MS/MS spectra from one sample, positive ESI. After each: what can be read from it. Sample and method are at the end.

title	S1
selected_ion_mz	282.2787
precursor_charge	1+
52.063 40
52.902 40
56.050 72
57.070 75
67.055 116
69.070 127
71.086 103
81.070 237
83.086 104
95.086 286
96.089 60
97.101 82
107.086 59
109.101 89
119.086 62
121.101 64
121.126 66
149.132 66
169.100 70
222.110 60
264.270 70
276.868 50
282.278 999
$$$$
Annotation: The ion is C18H36NO+. Elutes at 344 s.
Peak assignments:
- 282.278 C18H36NO+ (precursor)
- 149.132 C11H17+
- 121.101 C9H13+
- 119.086 C9H11+
- 109.101 C8H13+
- 107.086 C8H11+
- 97.101 C7H13+
- 95.086 C7H11+
- 83.086 C6H11+
- 81.070 C6H9+
- 71.086 C5H11+
- 69.070 C5H9+
- 67.055 C5H7+
- 57.070 C4H9+
- 56.050 C3H6N+

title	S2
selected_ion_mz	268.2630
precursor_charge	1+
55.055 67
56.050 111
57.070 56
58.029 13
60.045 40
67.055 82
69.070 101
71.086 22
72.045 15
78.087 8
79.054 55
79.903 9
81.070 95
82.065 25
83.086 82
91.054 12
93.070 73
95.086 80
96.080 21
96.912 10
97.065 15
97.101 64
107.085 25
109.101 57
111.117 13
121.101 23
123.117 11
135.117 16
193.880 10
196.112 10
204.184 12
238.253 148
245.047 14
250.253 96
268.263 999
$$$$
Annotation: The ion is C17H34NO+. Elutes at 337 s.
Peak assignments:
- 268.263 C17H34NO+ (precursor)
- 250.253 C17H32N+ loss of H2O
- 238.253 C16H32N+ loss of CH2O
- 135.117 C10H15+
- 123.117 C9H15+
- 121.101 C9H13+
- 111.117 C8H15+
- 109.101 C8H13+
- 107.085 C8H11+
- 97.101 C7H13+
- 97.065 C6H9O+
- 96.080 C6H10N+
- 95.086 C7H11+
- 93.070 C7H9+
- 91.054 C7H7+
- 83.086 C6H11+
- 82.065 C5H8N+
- 81.070 C6H9+
- 79.054 C6H7+
- 72.045 C3H6NO+
- 71.086 C5H11+
- 69.070 C5H9+
- 67.055 C5H7+
- 60.045 C2H6NO+
- 58.029 C2H4NO+
- 57.070 C4H9+
- 56.050 C3H6N+
- 55.055 C4H7+

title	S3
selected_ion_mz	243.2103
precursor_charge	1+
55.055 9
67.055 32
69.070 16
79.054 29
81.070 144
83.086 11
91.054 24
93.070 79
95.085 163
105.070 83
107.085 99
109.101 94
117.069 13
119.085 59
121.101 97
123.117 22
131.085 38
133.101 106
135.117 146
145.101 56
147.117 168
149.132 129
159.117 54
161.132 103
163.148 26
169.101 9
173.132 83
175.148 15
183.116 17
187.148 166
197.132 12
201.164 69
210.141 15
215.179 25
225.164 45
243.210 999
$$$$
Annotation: The ion is C18H27+. Elutes at 344 s.
Peak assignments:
- 243.210 C18H27+ (precursor)
- 215.179 C16H23+ loss of C2H4
- 201.164 C15H21+ loss of C3H6
- 187.148 C14H19+ loss of C4H8
- 175.148 C13H19+ loss of C5H8
- 173.132 C13H17+ loss of C5H10
- 163.148 C12H19+ loss of C6H8
- 161.132 C12H17+ loss of C6H10
- 159.117 C12H15+ loss of C6H12
- 149.132 C11H17+ loss of C7H10
- 147.117 C11H15+ loss of C7H12
- 145.101 C11H13+ loss of C7H14
- 135.117 C10H15+
- 133.101 C10H13+
- 131.085 C10H11+
- 123.117 C9H15+
- 121.101 C9H13+
- 119.085 C9H11+
- 117.069 C9H9+
- 109.101 C8H13+
- 107.085 C8H11+
- 105.070 C8H9+
- 95.085 C7H11+
- 93.070 C7H9+
- 91.054 C7H7+
- 83.086 C6H11+
- 81.070 C6H9+
- 79.054 C6H7+
- 69.070 C5H9+
- 67.055 C5H7+
- 55.055 C4H7+

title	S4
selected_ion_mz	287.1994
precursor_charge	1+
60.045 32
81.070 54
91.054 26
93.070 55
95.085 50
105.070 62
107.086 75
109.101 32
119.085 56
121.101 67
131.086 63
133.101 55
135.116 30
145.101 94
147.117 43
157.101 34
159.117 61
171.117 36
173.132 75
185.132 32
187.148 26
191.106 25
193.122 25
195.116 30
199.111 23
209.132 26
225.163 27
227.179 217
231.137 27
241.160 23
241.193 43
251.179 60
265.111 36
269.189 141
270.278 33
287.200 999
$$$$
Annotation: The ion is C19H27O2+. Elutes at 345 s.
Peak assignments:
- 287.200 C19H27O2+ (precursor)
- 269.189 C19H25O+ loss of H2O
- 251.179 C19H23+ loss of 2 H2O
- 227.179 C17H23+ loss of C2H4O2
- 225.163 C17H21+ loss of C2H6O2
- 209.132 C16H17+ loss of C3H10O2
- 199.111 C14H15O+ loss of C5H12O
- 193.122 C12H17O2+ loss of C7H10
- 191.106 C12H15O2+ loss of C7H12
- 187.148 C14H19+
- 185.132 C14H17+
- 173.132 C13H17+
- 171.117 C13H15+
- 159.117 C12H15+
- 157.101 C12H13+
- 147.117 C11H15+
- 145.101 C11H13+
- 135.116 C10H15+
- 133.101 C10H13+
- 131.086 C10H11+
- 121.101 C9H13+
- 119.085 C9H11+
- 109.101 C8H13+
- 107.086 C8H11+
- 105.070 C8H9+
- 95.085 C7H11+
- 93.070 C7H9+
- 91.054 C7H7+
- 81.070 C6H9+

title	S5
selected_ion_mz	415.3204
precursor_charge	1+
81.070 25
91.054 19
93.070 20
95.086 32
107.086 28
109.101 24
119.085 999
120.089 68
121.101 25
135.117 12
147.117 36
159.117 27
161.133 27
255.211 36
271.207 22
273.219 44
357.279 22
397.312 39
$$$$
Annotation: The ion is C27H43O3+. Class: Prenol lipids. Elutes at 344 s.
Peak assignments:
- 119.085 C9H11+

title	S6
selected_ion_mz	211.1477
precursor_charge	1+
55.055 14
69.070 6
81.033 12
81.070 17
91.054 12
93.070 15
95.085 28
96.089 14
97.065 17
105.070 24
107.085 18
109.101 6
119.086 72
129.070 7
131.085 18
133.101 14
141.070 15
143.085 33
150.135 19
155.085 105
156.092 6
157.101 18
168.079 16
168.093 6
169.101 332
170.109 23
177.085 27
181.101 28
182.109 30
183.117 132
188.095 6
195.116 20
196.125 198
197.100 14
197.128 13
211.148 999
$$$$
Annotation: The ion is C16H19+. Elutes at 345 s.
Peak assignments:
- 211.148 C16H19+ (precursor)
- 196.125 C15H16+•
- 195.116 C15H15+ loss of CH4
- 183.117 C14H15+ loss of C2H4
- 181.101 C14H13+ loss of C2H6
- 169.101 C13H13+ loss of C3H6
- 157.101 C12H13+ loss of C4H6
- 155.085 C12H11+ loss of C4H8
- 143.085 C11H11+ loss of C5H8
- 141.070 C11H9+ loss of C5H10
- 133.101 C10H13+ loss of C6H6
- 131.085 C10H11+ loss of C6H8
- 119.086 C9H11+ loss of C7H8
- 107.085 C8H11+
- 105.070 C8H9+
- 95.085 C7H11+
- 93.070 C7H9+
- 81.070 C6H9+
- 55.055 C4H7+

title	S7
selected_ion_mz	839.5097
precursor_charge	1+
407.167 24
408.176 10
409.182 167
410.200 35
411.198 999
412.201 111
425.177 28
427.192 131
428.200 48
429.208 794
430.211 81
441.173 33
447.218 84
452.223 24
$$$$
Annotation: No annotation. Elutes at 346 s.

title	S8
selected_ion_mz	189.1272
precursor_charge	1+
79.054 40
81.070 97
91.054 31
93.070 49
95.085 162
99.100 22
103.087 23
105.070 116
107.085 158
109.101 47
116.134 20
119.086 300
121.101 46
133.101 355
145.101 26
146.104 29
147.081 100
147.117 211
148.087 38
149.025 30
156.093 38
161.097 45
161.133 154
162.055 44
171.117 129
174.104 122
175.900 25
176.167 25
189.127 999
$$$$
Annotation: The ion is C13H17O+. Elutes at 340 s.
Peak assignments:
- 189.127 C13H17O+ (precursor)
- 174.104 C12H14O+•
- 171.117 C13H15+ loss of H2O
- 161.133 C12H17+ loss of CO
- 161.097 C11H13O+ loss of C2H4
- 156.093 C12H12+•
- 147.117 C11H15+ loss of C2H2O
- 147.081 C10H11O+ loss of C3H6
- 145.101 C11H13+ loss of C2H4O
- 133.101 C10H13+ loss of C3H4O
- 121.101 C9H13+ loss of C4H4O
- 119.086 C9H11+ loss of C4H6O
- 109.101 C8H13+ loss of C5H4O
- 107.085 C8H11+ loss of C5H6O
- 105.070 C8H9+ loss of C5H8O
- 95.085 C7H11+ loss of C6H6O
- 93.070 C7H9+ loss of C6H8O
- 91.054 C7H7+ loss of C6H10O
- 81.070 C6H9+
- 79.054 C6H7+

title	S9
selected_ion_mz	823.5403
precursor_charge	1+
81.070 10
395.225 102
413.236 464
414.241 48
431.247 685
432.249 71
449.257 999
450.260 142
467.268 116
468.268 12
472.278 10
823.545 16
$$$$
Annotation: No annotation. Elutes at 346 s.

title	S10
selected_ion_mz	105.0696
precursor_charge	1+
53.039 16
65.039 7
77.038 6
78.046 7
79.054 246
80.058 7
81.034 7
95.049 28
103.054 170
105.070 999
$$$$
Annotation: The ion is C8H9+. Elutes at 345 s.
Peak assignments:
- 105.070 C8H9+ (precursor)
- 79.054 C6H7+ loss of C2H2
- 53.039 C4H5+ loss of C4H4

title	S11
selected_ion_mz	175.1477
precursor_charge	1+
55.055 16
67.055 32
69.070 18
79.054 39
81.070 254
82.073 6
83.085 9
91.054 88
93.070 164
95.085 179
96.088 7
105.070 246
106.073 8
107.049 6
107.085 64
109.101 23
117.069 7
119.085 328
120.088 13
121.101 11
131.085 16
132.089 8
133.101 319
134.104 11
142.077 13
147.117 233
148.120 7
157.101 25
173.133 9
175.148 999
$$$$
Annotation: The ion is C13H19+. Elutes at 346 s.
Peak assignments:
- 175.148 C13H19+ (precursor)
- 147.117 C11H15+ loss of C2H4
- 133.101 C10H13+ loss of C3H6
- 131.085 C10H11+ loss of C3H8
- 119.085 C9H11+ loss of C4H8
- 109.101 C8H13+ loss of C5H6
- 107.085 C8H11+ loss of C5H8
- 105.070 C8H9+ loss of C5H10
- 95.085 C7H11+ loss of C6H8
- 93.070 C7H9+ loss of C6H10
- 91.054 C7H7+ loss of C6H12
- 81.070 C6H9+ loss of C7H10
- 79.054 C6H7+ loss of C7H12
- 69.070 C5H9+
- 67.055 C5H7+
- 55.055 C4H7+

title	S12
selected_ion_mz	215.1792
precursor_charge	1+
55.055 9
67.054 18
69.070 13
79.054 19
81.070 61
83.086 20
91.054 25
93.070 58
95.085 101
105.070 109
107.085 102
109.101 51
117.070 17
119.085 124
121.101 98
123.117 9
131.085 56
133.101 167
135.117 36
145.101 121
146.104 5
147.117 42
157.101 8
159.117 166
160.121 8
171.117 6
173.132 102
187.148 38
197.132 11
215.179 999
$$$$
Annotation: The ion is C16H23+. Elutes at 344 s.
Peak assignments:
- 215.179 C16H23+ (precursor)
- 187.148 C14H19+ loss of C2H4
- 173.132 C13H17+ loss of C3H6
- 159.117 C12H15+ loss of C4H8
- 157.101 C12H13+ loss of C4H10
- 147.117 C11H15+ loss of C5H8
- 145.101 C11H13+ loss of C5H10
- 135.117 C10H15+ loss of C6H8
- 133.101 C10H13+ loss of C6H10
- 131.085 C10H11+ loss of C6H12
- 123.117 C9H15+ loss of C7H8
- 121.101 C9H13+ loss of C7H10
- 119.085 C9H11+ loss of C7H12
- 117.070 C9H9+ loss of C7H14
- 109.101 C8H13+
- 107.085 C8H11+
- 105.070 C8H9+
- 95.085 C7H11+
- 93.070 C7H9+
- 91.054 C7H7+
- 83.086 C6H11+
- 81.070 C6H9+
- 79.054 C6H7+
- 69.070 C5H9+
- 67.054 C5H7+
- 55.055 C4H7+

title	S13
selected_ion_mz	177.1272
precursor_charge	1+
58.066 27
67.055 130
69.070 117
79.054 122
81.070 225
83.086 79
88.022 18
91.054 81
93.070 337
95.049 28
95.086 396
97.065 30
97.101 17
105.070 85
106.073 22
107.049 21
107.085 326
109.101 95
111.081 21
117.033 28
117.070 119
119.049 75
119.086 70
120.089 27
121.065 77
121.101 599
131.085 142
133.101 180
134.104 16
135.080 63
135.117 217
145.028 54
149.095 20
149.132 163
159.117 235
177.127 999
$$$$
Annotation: The ion is C12H17O+. Elutes at 338 s.
Peak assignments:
- 177.127 C12H17O+ (precursor)
- 159.117 C12H15+ loss of H2O
- 149.132 C11H17+ loss of CO
- 135.117 C10H15+ loss of C2H2O
- 135.080 C9H11O+ loss of C3H6
- 133.101 C10H13+ loss of C2H4O
- 131.085 C10H11+ loss of C2H6O
- 121.101 C9H13+ loss of C3H4O
- 121.065 C8H9O+ loss of C4H8
- 119.086 C9H11+ loss of C3H6O
- 119.049 C8H7O+ loss of C4H10
- 117.070 C9H9+ loss of C3H8O
- 109.101 C8H13+ loss of C4H4O
- 107.085 C8H11+ loss of C4H6O
- 105.070 C8H9+ loss of C4H8O
- 97.065 C6H9O+ loss of C6H8
- 95.086 C7H11+ loss of C5H6O
- 95.049 C6H7O+ loss of C6H10
- 93.070 C7H9+ loss of C5H8O
- 91.054 C7H7+ loss of C5H10O
- 83.086 C6H11+ loss of C6H6O
- 81.070 C6H9+ loss of C6H8O
- 79.054 C6H7+ loss of C6H10O
- 69.070 C5H9+
- 67.055 C5H7+

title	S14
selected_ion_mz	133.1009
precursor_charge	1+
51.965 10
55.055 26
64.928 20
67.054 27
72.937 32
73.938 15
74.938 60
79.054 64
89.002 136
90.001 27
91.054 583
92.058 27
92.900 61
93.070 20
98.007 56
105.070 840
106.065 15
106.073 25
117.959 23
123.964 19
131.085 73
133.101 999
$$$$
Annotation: The ion is C10H13+. Elutes at 337 s.
Peak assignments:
- 133.101 C10H13+ (precursor)
- 105.070 C8H9+ loss of C2H4
- 91.054 C7H7+ loss of C3H6
- 79.054 C6H7+ loss of C4H6

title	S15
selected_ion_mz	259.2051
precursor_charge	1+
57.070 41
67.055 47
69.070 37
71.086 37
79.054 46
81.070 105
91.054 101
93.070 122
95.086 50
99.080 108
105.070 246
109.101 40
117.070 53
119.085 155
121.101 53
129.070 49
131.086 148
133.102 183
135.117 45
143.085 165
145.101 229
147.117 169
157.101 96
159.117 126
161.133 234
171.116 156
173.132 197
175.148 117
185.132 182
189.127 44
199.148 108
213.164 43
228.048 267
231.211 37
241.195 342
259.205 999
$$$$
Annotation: The ion is C18H27O+. Elutes at 338 s.
Peak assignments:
- 259.205 C18H27O+ (precursor)
- 241.195 C18H25+ loss of H2O
- 231.211 C17H27+ loss of CO
- 213.164 C16H21+ loss of C2H6O
- 199.148 C15H19+ loss of C3H8O
- 189.127 C13H17O+ loss of C5H10
- 185.132 C14H17+ loss of C4H10O
- 175.148 C13H19+ loss of C5H8O
- 173.132 C13H17+ loss of C5H10O
- 171.116 C13H15+ loss of C5H12O
- 161.133 C12H17+ loss of C6H10O
- 159.117 C12H15+
- 157.101 C12H13+
- 147.117 C11H15+
- 145.101 C11H13+
- 143.085 C11H11+
- 135.117 C10H15+
- 133.102 C10H13+
- 131.086 C10H11+
- 129.070 C10H9+
- 121.101 C9H13+
- 119.085 C9H11+
- 117.070 C9H9+
- 109.101 C8H13+
- 105.070 C8H9+
- 99.080 C6H11O+
- 95.086 C7H11+
- 93.070 C7H9+
- 91.054 C7H7+
- 81.070 C6H9+
- 79.054 C6H7+
- 71.086 C5H11+
- 69.070 C5H9+
- 67.055 C5H7+
- 57.070 C4H9+

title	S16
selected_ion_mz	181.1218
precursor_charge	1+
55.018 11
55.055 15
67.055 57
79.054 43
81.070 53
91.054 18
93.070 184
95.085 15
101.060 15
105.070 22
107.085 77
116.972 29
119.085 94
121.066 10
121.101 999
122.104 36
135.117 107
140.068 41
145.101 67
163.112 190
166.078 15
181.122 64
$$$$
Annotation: The ion is C11H17O2+. Elutes at 345 s.
Peak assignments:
- 181.122 C11H17O2+ (precursor)
- 163.112 C11H15O+ loss of H2O
- 145.101 C11H13+ loss of 2 H2O
- 135.117 C10H15+ loss of CH2O2
- 121.101 C9H13+ loss of C2H4O2
- 119.085 C9H11+ loss of C2H6O2
- 107.085 C8H11+ loss of C3H6O2
- 93.070 C7H9+ loss of C4H8O2
- 81.070 C6H9+
- 79.054 C6H7+
- 67.055 C5H7+

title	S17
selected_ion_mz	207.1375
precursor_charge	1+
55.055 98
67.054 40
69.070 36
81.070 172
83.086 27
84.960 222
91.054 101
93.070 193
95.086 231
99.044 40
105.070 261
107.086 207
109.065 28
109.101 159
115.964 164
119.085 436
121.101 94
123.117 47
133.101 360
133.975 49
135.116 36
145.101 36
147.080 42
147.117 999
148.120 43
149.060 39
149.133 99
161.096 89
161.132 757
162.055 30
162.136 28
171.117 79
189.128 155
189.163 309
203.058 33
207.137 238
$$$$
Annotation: The ion is C13H19O2+. Elutes at 348 s.
Peak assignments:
- 207.137 C13H19O2+ (precursor)
- 189.128 C13H17O+ loss of H2O
- 171.117 C13H15+ loss of 2 H2O
- 161.132 C12H17+ loss of CH2O2
- 161.096 C11H13O+ loss of C2H6O
- 149.133 C11H17+ loss of C2H2O2
- 147.117 C11H15+ loss of C2H4O2
- 147.080 C10H11O+ loss of C3H8O
- 133.101 C10H13+ loss of C3H6O2
- 123.117 C9H15+ loss of C4H4O2
- 121.101 C9H13+ loss of C4H6O2
- 119.085 C9H11+ loss of C4H8O2
- 109.101 C8H13+ loss of C5H6O2
- 107.086 C8H11+
- 105.070 C8H9+
- 95.086 C7H11+
- 93.070 C7H9+
- 91.054 C7H7+
- 81.070 C6H9+
- 67.054 C5H7+
- 55.055 C4H7+

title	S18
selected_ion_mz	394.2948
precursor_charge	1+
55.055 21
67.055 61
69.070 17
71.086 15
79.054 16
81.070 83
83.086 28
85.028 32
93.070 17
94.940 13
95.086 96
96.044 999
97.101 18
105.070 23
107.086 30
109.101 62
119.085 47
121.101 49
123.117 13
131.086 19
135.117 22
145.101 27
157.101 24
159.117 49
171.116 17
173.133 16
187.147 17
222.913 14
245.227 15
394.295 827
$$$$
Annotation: Best ion formula, uncertain: C23H40NO4+. Elutes at 343 s.
Peak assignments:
- 394.295 C23H40NO4+ (precursor)
- 159.117 C12H15+
- 121.101 C9H13+
- 119.085 C9H11+
- 109.101 C8H13+
- 96.044 C5H6NO+
- 95.086 C7H11+
- 81.070 C6H9+
- 67.055 C5H7+

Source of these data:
Species: Mus musculus
Mass spectrometer: Q Exactive
This injection: method: C18 reverse phase, positive mode, Q Exactive; extract: methanol-water (1:1); material: stool; strain: C57BL/6N; treatment: MV; time: pre sleep deprivation; latitude and longitude as deposited: 42.06 N, 87.67 W; sleep: sleep deprivation
Project: ONR Primary - Stool
Tags: sleep, GNPS, ONR, Stool, Metabolomics
